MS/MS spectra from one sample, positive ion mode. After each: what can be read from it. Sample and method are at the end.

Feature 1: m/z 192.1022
91.0544 6 C7H7+ loss of C4H7NO2
95.0492 30 C6H7O+ loss of C5H7NO
96.0446 6 C5H6NO+ loss of C6H8O
121.0648 9 C8H9O+ loss of C3H5NO
128.0194 8
135.0805 9 C9H11O+ loss of C2H3NO
147.0806 24 C10H11O+ loss of CH3NO
150.0915 22 C9H12NO+ loss of C2H2O
164.1073 9 C10H14NO+ loss of CO
192.1019 100 C11H14NO2+ precursor
ID: The ion is C11H14NO2+. Confidence 1.00. Observed at 6.2 min.

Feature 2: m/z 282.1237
209.1082 3
236.1759 17
237.1025 47 C15H13N2O+ loss of CH3NO
265.0972 100 C16H13N2O2+ loss of NH3
282.1234 21 C16H16N3O2+ precursor
ID: The ion is C16H16N3O2+. Confidence 1.00. Observed at 6.1 min.

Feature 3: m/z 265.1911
120.0803 1
123.0916 3 C7H11N2+ loss of C8H14O2
149.1075 14 C9H13N2+ loss of C6H12O2
177.1024 20 C10H13N2O+ loss of C5H12O
195.1129 36 C10H15N2O2+ loss of C5H10
265.1910 100 C15H25N2O2+ precursor
ID: The ion is C15H25N2O2+. Confidence 0.99. Observed at 6.1 min.

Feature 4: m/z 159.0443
99.0441 2
103.0543 51 C8H7+ loss of C2O2
114.0549 2
128.9507 4
131.0492 100 C9H7O+ loss of CO
135.9452 3
146.9615 3
159.0442 62 C10H7O2+ precursor
ID: The ion is C10H7O2+. Confidence 1.00. Observed at 5.9 min.

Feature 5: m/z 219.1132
101.0599 2
132.0808 9 C9H10N+ loss of C3H5NO2
159.0919 59 C10H11N2+ loss of C2H4O2
160.0758 100 C10H10NO+ loss of C2H5NO
177.1024 39 C10H13N2O+ loss of C2H2O
201.1030 14 C12H13N2O+ loss of H2O
202.0865 25 C12H12NO2+ loss of NH3
205.0968 6 C11H13N2O2+ loss of CH2
219.1132 25 C12H15N2O2+ precursor
ID: The ion is C12H15N2O2+. Confidence 1.00. Observed at 6.2 min.

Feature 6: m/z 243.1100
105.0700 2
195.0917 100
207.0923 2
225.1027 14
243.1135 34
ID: Unassigned. Observed at 6.3 min.

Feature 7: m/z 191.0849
81.0337 35 C5H5O+ loss of C2H10N2OS
102.0372 14 C4H8NS+ loss of C3H7NO2
103.0213 53 C4H7OS+ loss of C3H8N2O
114.0373 13 C5H8NS+ loss of C2H7NO2
114.0550 100 C5H8NO2+ loss of C2H7NS
120.0479 62 C4H10NOS+ loss of C3H5NO
131.0639 14 C5H11N2S+ loss of C2H4O2
132.0479 15 C5H10NOS+ loss of C2H5NO
149.0746 45 C5H13N2OS+ loss of C2H2O
191.0841 71 C7H15N2O2S+ precursor
ID: The ion is C7H15N2O2S+. Likely class: Carboxylic acids and derivatives. Confidence 1.00. Observed at 6.1 min.

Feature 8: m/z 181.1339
110.0843 4
111.9684 5
120.0809 2
135.0915 6 C8H11N2+ loss of C2H6O
136.0995 2
137.1074 85 C8H13N2+ loss of C2H4O
139.0866 2
140.0682 2
163.1232 45 C10H15N2+ loss of H2O
181.1337 100 C10H17N2O+ precursor
ID: C10H17N2O+; most likely C10H16N2O as [M+H]+. No structure assigned. Confidence 0.85. Observed at 6.3 min.

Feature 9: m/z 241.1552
95.0854 6 C7H11+ loss of C5H10N2O3
111.0916 9 C6H11N2+ loss of C6H10O3
116.1072 38 C6H14NO+ loss of C6H7NO2
123.0917 7 C7H11N2+ loss of C5H10O3
162.0550 9
177.0228 8
182.1175 16 C10H16NO2+ loss of C2H5NO
195.1128 28 C10H15N2O2+ loss of C2H6O
223.1445 49 C12H19N2O2+ loss of H2O
241.1550 100 C12H21N2O3+ precursor
ID: C12H21N2O3+; most likely C12H20N2O3 as [M+H]+. No structure assigned. Confidence 0.72. Observed at 5.9 min.

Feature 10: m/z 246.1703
100.0757 12 C5H10NO+ loss of C7H14O3
126.0914 58 C7H12NO+ loss of C5H12O3
128.1070 44 C7H14NO+ loss of C5H10O3
144.1021 9 C7H14NO2+ loss of C5H10O2
146.0810 8 C6H12NO3+ loss of C6H12O
154.0863 21
172.0970 12 C8H14NO3+ loss of C4H10O
182.0812 13
200.1645 100 C11H22NO2+ loss of CH2O2
246.1701 58 C12H24NO4+ precursor
ID: The ion is C12H24NO4+. Likely class: Carboxylic acids and derivatives. Confidence 1.00. Observed at 5.9 min.

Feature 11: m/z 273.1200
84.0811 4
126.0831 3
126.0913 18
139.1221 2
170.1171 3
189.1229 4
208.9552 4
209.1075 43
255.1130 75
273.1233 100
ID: No annotation. Observed at 6.1 min.

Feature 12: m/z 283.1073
96.0443 10 C5H6NO+ loss of C11H9NO2
118.0651 6 C8H8N+ loss of C8H7NO3
144.0808 9 C10H10N+ loss of C6H5NO3
146.0602 54 C9H8NO+ loss of C7H7NO2
169.0972 4
170.0603 3
188.0706 100 C11H10NO2+ loss of C5H5NO
283.1068 22 C16H15N2O3+ precursor
ID: The ion is C16H15N2O3+. Confidence 0.94. Observed at 5.9 min.
Possible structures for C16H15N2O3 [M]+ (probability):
  O=C(O)C(Cc1c[nH]c2ccccc12)[n+]1cccc(O)c1 (in silico) (0.23)
  none of these (0.77)

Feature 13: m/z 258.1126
79.0544 4 C6H7+ loss of C9H9NO3
103.0544 26 C8H7+ loss of C7H9NO3
107.0492 14 C7H7O+ loss of C8H9NO2
110.0602 48 C6H8NO+ loss of C9H8O2
121.0650 1
131.0493 31 C9H7O+ loss of C6H9NO2
149.0598 3 C9H9O2+ loss of C6H7NO
212.1283 7
212.1641 1
258.1125 100 C15H16NO3+ precursor
ID: The ion is C15H16NO3+. Confidence 1.00. Observed at 6.3 min.

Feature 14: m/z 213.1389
84.0810 10 C5H10N+ loss of C9H7N
84.9597 2
88.0757 2
105.0700 100 C8H9+ loss of C6H8N2
126.0914 13
213.1393 27 C14H17N2+ precursor
ID: The ion is C14H17N2+. Confidence 0.95. Observed at 5.8 min.
Possible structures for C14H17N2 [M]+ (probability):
  5-methyl-1-[(3-methylphenyl)methyl]pyridin-1-ium-2-amine, Cc1cccc(C[n+]2cc(C)ccc2N)c1 (0.20)
  4-methyl-1-[(3-methylphenyl)methyl]pyridin-1-ium-2-amine, Cc1cccc(C[n+]2ccc(C)cc2N)c1 (0.18)
  3-methyl-1-[(3-methylphenyl)methyl]pyridin-1-ium-2-amine, Cc1cccc(C[n+]2cccc(C)c2N)c1 (0.15)
  none of these (0.47)

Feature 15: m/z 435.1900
119.0491 4 C8H7O+
127.0869 19 C6H11N2O+
136.0758 60 C8H10NO+
155.0818 11 C7H11N2O2+
165.0554 26 C9H9O3+
182.0814 55 C9H12NO3+
193.0973 9 C10H13N2O2+
197.0923 100 C9H13N2O3+
239.1030 24 C11H15N2O4+ loss of C9H12N2O3
254.1132 13 C11H16N3O4+ loss of C9H11NO3
ID: C20H27N4O7+; most likely C20H26N4O7 as [M+H]+. No structure assigned. Confidence 0.99. Observed at 6.0 min.

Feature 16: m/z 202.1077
86.0965 4 C5H12N+ loss of C4H4O4
101.0472 6
114.0915 20 C6H12NO+ loss of C3H4O3
116.0707 3
156.1022 100 C8H14NO2+ loss of CH2O2
156.1383 24
160.0971 6 C7H14NO3+ loss of C2H2O
202.1075 41 C9H16NO4+ precursor
ID: C9H16NO4+; most likely C9H15NO4 as [M+H]+. No structure assigned. Likely class: Carboxylic acids and derivatives. Confidence 0.96. Observed at 6.0 min.

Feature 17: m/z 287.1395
105.0700 5 C8H9+ loss of C8H10N2O3
128.0818 6
174.0876 16
181.1337 5
209.1084 9 C14H13N2+ loss of C2H6O3
227.1395 8
233.1074 5 C16H13N2+ loss of 3 H2O
251.1184 14 C16H15N2O+ loss of 2 H2O
269.1286 100 C16H17N2O2+ loss of H2O
287.1390 50 C16H19N2O3+ precursor
ID: Ion formula probably C16H19N2O3+. Confidence 0.69. Observed at 6.2 min.
Possible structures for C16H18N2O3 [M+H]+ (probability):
  OCC(O)C(O)CCc1nccc2c1[nH]c1ccccc12 (in silico) (0.12)
  Epiisopiloturine, Cn1cnc(CC2COC(=O)C2C(O)c2ccccc2)c1 (0.05)
  Pilosine, Cn1cncc1CC1COC(=O)C1C(O)c1ccccc1 (0.04)
  none of these (0.79)

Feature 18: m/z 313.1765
125.0710 17 C6H9N2O+ loss of C9H16O4
139.0866 3
180.1102 6
239.1392 70 C12H19N2O3+ loss of C3H6O2
248.8998 9
253.1551 22 C13H21N2O3+ loss of C2H4O2
266.9123 7
267.1702 22 C14H23N2O3+ loss of CH2O2
295.1660 5 C15H23N2O4+ loss of H2O
313.1760 100 C15H25N2O5+ precursor
ID: Ion formula probably C15H25N2O5+. Confidence 0.64. Observed at 6.2 min.

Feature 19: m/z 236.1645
119.0733 2
120.0809 16 C8H10N+ loss of C6H12O2
122.0965 34 C8H12N+ loss of C6H10O2
152.0782 1
159.0653 20
176.1071 2 C11H14NO+ loss of C3H8O
190.0861 1
190.1226 4 C12H16NO+ loss of C2H6O
218.1173 1
236.1647 100 C14H22NO2+ precursor
ID: The ion is C14H22NO2+. Confidence 0.99. Observed at 6.5 min.

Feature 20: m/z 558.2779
86.0966 60 C5H12N+
183.0762 12 C8H11N2O3+
201.0857 3
245.1133 100 C10H17N2O5+
286.1763 7 C13H24N3O4+
314.1712 3
ID: C24H40N5O10+; most likely C24H39N5O10 as [M+H]+. No structure assigned. Likely class: Polypeptides. Confidence 0.98. Observed at 6.2 min.

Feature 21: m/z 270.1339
102.0552 3
105.0698 4 C8H9+ loss of C5H11NO5
124.0395 44 C6H6NO2+ loss of C7H14O3
136.0391 7 C7H6NO2+ loss of C6H14O3
140.0705 5 C7H10NO2+ loss of C6H10O3
164.0340 14
196.0605 72 C9H10NO4+ loss of C4H10O
224.1285 8 C12H18NO3+ loss of CH2O2
252.1233 95 C13H18NO4+ loss of H2O
270.1335 100 C13H20NO5+ precursor
ID: C13H20NO5+; most likely C13H19NO5 as [M+H]+. No structure assigned. Confidence 0.86. Observed at 6.5 min.
Possible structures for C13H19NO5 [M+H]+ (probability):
  COC(O)(CC(C)C)C1Oc2cc(C)[nH]c(=O)c2O1 (0.13)
  none of these (0.87)

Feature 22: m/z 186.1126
84.9598 7
89.0599 4
98.0601 3
98.0964 5 C6H12N+ loss of C3H4O3
112.1121 24 C7H14N+ loss of C2H2O3
126.0914 12 C7H12NO+ loss of C2H4O2
140.1070 100 C8H14NO+ loss of CH2O2
154.0864 5 C8H12NO2+ loss of CH4O
168.1021 5 C9H14NO2+ loss of H2O
186.1126 30 C9H16NO3+ precursor
ID: The ion is C9H16NO3+. Confidence 1.00. Observed at 6.1 min.

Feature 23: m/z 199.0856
81.0336 8 C5H5O+ loss of C7H6N2
99.0440 6
106.9920 6
109.0283 9
125.0027 9
127.0390 11
129.0480 12
153.1018 7
181.0760 73 C12H9N2+ loss of H2O
199.0879 100 C12H11N2O+ precursor
ID: C12H11N2O+; most likely C12H10N2O as [M+H]+. No structure assigned. Confidence 0.93. Observed at 6.5 min.
Possible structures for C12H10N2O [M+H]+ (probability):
  OCc1nccc2c1[nH]c1ccccc12 (0.07)
  9H-pyrido[3,4-b]indol-3-ylmethanol, OCc1cc2c(cn1)[nH]c1ccccc12 (0.05)
  4-Nitrosodiphenylamine, O=Nc1ccc(Nc2ccccc2)cc1 (0.03)
  none of these (0.85)

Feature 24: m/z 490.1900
85.0288 7 C4H5O2+
97.0286 9 C5H5O2+
120.0808 25 C8H10N+
132.0809 15 C9H10N+
166.0865 21 C9H12NO2+
178.0868 11 C10H12NO2+
264.1227 24 C14H18NO4+
292.1174 52 C15H18NO5+ loss of C6H14O7
310.1283 100 C15H20NO6+ loss of C6H12O6
454.1743 6
ID: C21H32NO12+; most likely C21H31NO12 as [M+H]+. No structure assigned. Confidence 0.96. Observed at 5.9 min.
Possible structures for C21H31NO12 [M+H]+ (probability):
  O=C(O)C(Cc1ccccc1)NCC1(O)OCC(O)C(OC2OC(CO)C(O)C(O)C2O)C1O (0.24)
  O=C(O)C(Cc1ccccc1)NCC1(O)OC(CO)C(OC2OC(CO)C(O)C(O)C2O)C1O (in silico) (0.06)
  none of these (0.70)

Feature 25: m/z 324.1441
143.0219 1
144.0809 1 C10H10N+ loss of C6H12O6
178.0863 9 C10H12NO2+ loss of C6H10O4
206.0816 11 C11H12NO3+ loss of C5H10O3
226.0257 1
234.0768 9 C12H12NO4+ loss of C4H10O2
278.1386 9 C15H20NO4+ loss of CH2O2
281.1761 1
306.1325 17 C16H20NO5+ loss of H2O
324.1441 100 C16H22NO6+ precursor
ID: The ion is C16H22NO6+. Confidence 0.91. Observed at 6.1 min.

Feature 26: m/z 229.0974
146.0596 2
182.0837 4
183.0919 77 C12H11N2+ loss of CH2O2
183.1198 3
183.1491 2
188.0710 3 C11H10NO2+ loss of C2H3N
211.0867 10 C13H11N2O+ loss of H2O
229.0974 100 C13H13N2O2+ precursor
ID: Ion formula probably C13H13N2O2+. Confidence 0.76. Observed at 5.9 min.
Possible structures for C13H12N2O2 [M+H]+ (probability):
  CC1=NC(C(=O)O)Cc2c1[nH]c1ccccc21 (0.32)
  none of these (0.68)

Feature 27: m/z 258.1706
98.0967 18 C6H12N+ loss of C7H12O4
114.0917 18 C6H12NO+ loss of C7H12O3
128.1071 12 C7H14NO+ loss of C6H10O3
140.1071 14 C8H14NO+ loss of C5H10O3
142.1227 16 C8H16NO+ loss of C5H8O3
186.1128 17 C9H16NO3+ loss of C4H8O
212.1287 32 C11H18NO3+ loss of C2H6O
212.1646 67 C12H22NO2+ loss of CH2O2
240.1593 39 C13H22NO3+ loss of H2O
258.1698 100 C13H24NO4+ precursor
ID: C13H24NO4+; most likely C13H23NO4 as [M+H]+. No structure assigned. Confidence 0.82. Observed at 6.1 min.

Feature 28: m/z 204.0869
80.0134 13 C4H2NO+ loss of C4H12O4
85.0286 17 C4H5O2+ loss of C4H9NO3
112.0394 100 C5H6NO2+ loss of C3H8O3
113.0234 9 C5H5O3+ loss of C3H9NO2
131.0340 16 C5H7O4+ loss of C3H7NO
140.0343 41 C6H6NO3+ loss of C2H8O2
144.0656 41 C6H10NO3+ loss of C2H4O2
158.0450 20 C6H8NO4+ loss of C2H6O
158.1178 9
172.0606 53 C7H10NO4+ loss of CH4O
ID: The ion is C8H14NO5+. Confidence 0.99. Observed at 6.3 min.

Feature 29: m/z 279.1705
82.0655 4
86.0966 100 C5H12N+ loss of C10H11NO3
120.0807 7 C8H10N+ loss of C7H13NO3
122.0600 4
148.1118 7 C10H14N+ loss of C5H9NO3
149.0235 5 C8H5O3+ loss of C7H18N2
166.0865 6 C9H12NO2+ loss of C6H11NO
175.1233 6 C11H15N2+ loss of C4H8O3
261.1238 10
279.1702 14 C15H23N2O3+ precursor
ID: C15H23N2O3+; most likely C15H22N2O3 as [M+H]+. No structure assigned. Likely class: Carboxylic acids and derivatives. Confidence 0.94. Observed at 6.3 min.
Possible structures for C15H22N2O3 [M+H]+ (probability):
  H-Ile-Phe, CCC(C)C(N)C(=O)NC(Cc1ccccc1)C(=O)O (0.17)
  H-Leu-Phe-OH, CC(C)CC(N)C(=O)NC(Cc1ccccc1)C(=O)O (0.06)
  none of these (0.77)

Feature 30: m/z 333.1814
119.0730 10 C8H9N+•
172.1122 6 C12H14N+ loss of C6H11NO4
190.1227 100 C12H16NO+ loss of C6H9NO3
333.1809 21 C18H25N2O4+ precursor
ID: C18H25N2O4+; most likely C18H24N2O4 as [M+H]+. No structure assigned. Confidence 0.98. Observed at 6.2 min.

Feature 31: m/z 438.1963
86.0966 29 C5H12N+
97.0286 21 C5H5O2+
132.1022 10 C6H14NO2+
210.1130 10 C11H16NO3+
212.1283 27 C11H18NO3+
230.1391 96 C11H20NO4+
258.1338 90 C12H20NO5+ loss of C6H12O6
276.1444 47 C12H22NO6+ loss of C6H10O5
402.1751 56 C18H28NO9+ loss of 2 H2O
420.1865 100 C18H30NO10+ loss of H2O
ID: The ion is C18H32NO11+. Confidence 0.99. Observed at 6.4 min.

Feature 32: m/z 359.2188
86.0965 12 C5H12N+
128.0711 2
182.1175 14 C10H16NO2+ loss of C7H15NO4
200.1282 100 C10H18NO3+ loss of C7H13NO3
214.1437 7 C11H20NO3+ loss of C6H11NO3
313.1187 6
359.2183 25 C17H31N2O6+ precursor
ID: C17H31N2O6+; most likely C17H30N2O6 as [M+H]+. No structure assigned. Likely class: Carboxylic acids and derivatives. Confidence 0.98. Observed at 6.4 min.

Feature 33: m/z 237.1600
97.0760 3
99.0441 40 C5H7O2+ loss of C8H14N2
120.0805 2
121.0844 5
122.0963 3
123.1000 3
139.1230 91 C8H15N2+ loss of C5H6O2
160.0684 3
237.1599 100 C13H21N2O2+ precursor
ID: C13H21N2O2+; most likely C13H20N2O2 as [M+H]+. No structure assigned. Confidence 0.72. Observed at 6.4 min.

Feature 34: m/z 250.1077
107.0492 86 C7H7O+ loss of C6H9NO3
132.0445 40 C8H6NO+ loss of C5H10O3
135.0679 27 C8H9NO+•
161.0961 18 C11H13O+ loss of C2H3NO3
176.1071 59 C11H14NO+ loss of C2H2O3
190.1227 100
204.1017 91 C12H14NO2+ loss of CH2O2
206.1174 19 C12H16NO2+ loss of CO2
232.0965 28 C13H14NO3+ loss of H2O
250.1091 47 C13H16NO4+ precursor
ID: The ion is C13H16NO4+. Confidence 0.99. Observed at 6.2 min.

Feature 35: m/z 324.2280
97.0764 1 C5H9N2+
114.0915 10 C6H12NO+
168.0655 2 C8H10NO3+ loss of C9H20N2
178.0497 2 C9H8NO3+ loss of C8H22N2
211.1443 30 C11H19N2O2+ loss of C6H11NO
296.1473 1
306.1304 1
324.2282 100 C17H30N3O3+ precursor
ID: Ion formula probably C17H30N3O3+. Confidence 0.58. Observed at 6.5 min.

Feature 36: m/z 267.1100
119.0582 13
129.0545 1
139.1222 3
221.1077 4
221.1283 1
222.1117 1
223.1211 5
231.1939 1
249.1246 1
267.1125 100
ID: Not annotated. Observed at 6.4 min.

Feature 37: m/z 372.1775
84.0446 60 C4H6NO+
86.0966 91 C5H12N+
102.0552 11 C4H8NO2+
129.0659 8 C5H9N2O2+
132.1020 100 C6H14NO2+
156.1381 7 C9H18NO+
167.0817 10 C8H11N2O2+
195.0765 27 C9H11N2O3+ loss of C7H15NO4
213.0873 17 C9H13N2O4+ loss of C7H13NO3
241.0821 19 C10H13N2O5+ loss of C6H13NO2
ID: The ion is C16H26N3O7+. Confidence 1.00. Observed at 6.0 min.
Possible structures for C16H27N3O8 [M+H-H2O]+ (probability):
  Glu-Glu-Leu, CC(C)CC(NC(=O)C(CCC(=O)O)NC(=O)C(N)CCC(=O)O)C(=O)O (0.10)
  Glu-Glu-Ile, CCC(C)C(NC(=O)C(CCC(=O)O)NC(=O)C(N)CCC(=O)O)C(=O)O (0.04)
  none of these (0.86)

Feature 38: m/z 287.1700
112.0870 14 C5H10N3+ loss of C7H13NO4
116.0709 8 C5H10NO2+ loss of C7H13N3O2
128.0815 5 C5H10N3O+ loss of C7H13NO3
151.0754 7 C9H11O2+ loss of C3H12N4O2
156.0767 9 C6H10N3O2+ loss of C6H13NO2
174.0876 32 C6H12N3O3+ loss of C6H11NO
181.1340 12 C10H17N2O+ loss of C2H6N2O3
227.1382 20 C11H19N2O3+ loss of CH4N2O
228.1233 13 C11H18NO4+ loss of CH5N3
287.1714 100 C12H23N4O4+ precursor
ID: C12H23N4O4+; most likely C12H22N4O4 as [M+H]+. No structure assigned. Likely class: Carboxylic acids and derivatives. Confidence 0.92. Observed at 5.8 min.

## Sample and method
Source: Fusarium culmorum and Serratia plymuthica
Mass spectrometer: Q-Exactive
Preparation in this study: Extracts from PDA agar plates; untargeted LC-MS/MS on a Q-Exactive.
Medium: PDA agar
Treatment: co-culture interaction zone
Study: Fusarium - Serratia Interaction
MassIVE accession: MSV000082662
